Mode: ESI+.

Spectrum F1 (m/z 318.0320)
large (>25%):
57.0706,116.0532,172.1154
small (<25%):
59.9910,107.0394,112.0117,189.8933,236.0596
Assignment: Not annotated. RT = 6.1 min

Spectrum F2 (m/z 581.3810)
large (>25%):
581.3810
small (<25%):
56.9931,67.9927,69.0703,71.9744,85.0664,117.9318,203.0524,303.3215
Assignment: Not annotated. RT = 6.3 min

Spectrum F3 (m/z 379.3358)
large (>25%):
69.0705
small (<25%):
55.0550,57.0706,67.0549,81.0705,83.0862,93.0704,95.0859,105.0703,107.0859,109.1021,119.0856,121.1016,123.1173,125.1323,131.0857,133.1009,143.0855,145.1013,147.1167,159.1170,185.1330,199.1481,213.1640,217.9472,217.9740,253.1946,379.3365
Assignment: The ion is C28H43+. Likely class: Steroids and steroid derivatives. Confidence 1.00. RT = 6.2 min.
Assigned peaks: m/z 379.3365 C28H43+ precursor; m/z 253.1946 C19H25+; m/z 185.1330 C14H17+; m/z 159.1170 C12H15+; m/z 147.1167 C11H15+; m/z 145.1013 C11H13+; m/z 133.1009 C10H13+; m/z 131.0857 C10H11+; m/z 125.1323 C9H17+; m/z 123.1173 C9H15+; m/z 121.1016 C9H13+; m/z 119.0856 C9H11+; m/z 109.1021 C8H13+; m/z 107.0859 C8H11+; m/z 95.0859 C7H11+; m/z 93.0704 C7H9+; m/z 83.0862 C6H11+; m/z 81.0705 C6H9+; m/z 69.0705 C5H9+; m/z 57.0706 C4H9+; m/z 55.0550 C4H7+
Possible structures (probability): Ergosterol, CC(C)C(C)C=CC(C)C1CCC2C3=CC=C4CC(O)CCC4(C)C3CCC21C as [M+H-H2O]+, p=0.26; CC(C)C(C)C=CC(C)C1CCC2C3C(O)C=C4CC(O)CCC4(C)C3CCC12C as [M+H-2H2O]+, p=0.08; CC1=C(C=CC2=CCCC3(C)C2CCC3C(C)C=CC(C)C(C)C)CC(O)CC1 as [M+H-H2O]+, p=0.04; ergosta-7,22-diene-3beta,6beta-diol, CC(C)C(C)C=CC(C)C1CCC2C3=CC(O)C4CC(O)CCC4(C)C3CCC21C as [M+H-2H2O]+, p=0.03; other, p=0.59

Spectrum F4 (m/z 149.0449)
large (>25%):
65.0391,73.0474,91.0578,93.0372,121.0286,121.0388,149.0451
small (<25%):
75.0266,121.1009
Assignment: No annotation. RT = 5.8 min

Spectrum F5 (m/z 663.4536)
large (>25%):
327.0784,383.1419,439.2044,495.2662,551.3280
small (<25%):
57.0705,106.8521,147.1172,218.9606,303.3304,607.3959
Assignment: Unassigned. RT = 6.5 min

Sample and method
The study covers: Botrytis cinerea, Bacillus subtilis
Instrument: Q Exactive HF
Method: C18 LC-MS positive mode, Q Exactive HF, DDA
Study: Botrytis-Bacillus - Interaction
Repository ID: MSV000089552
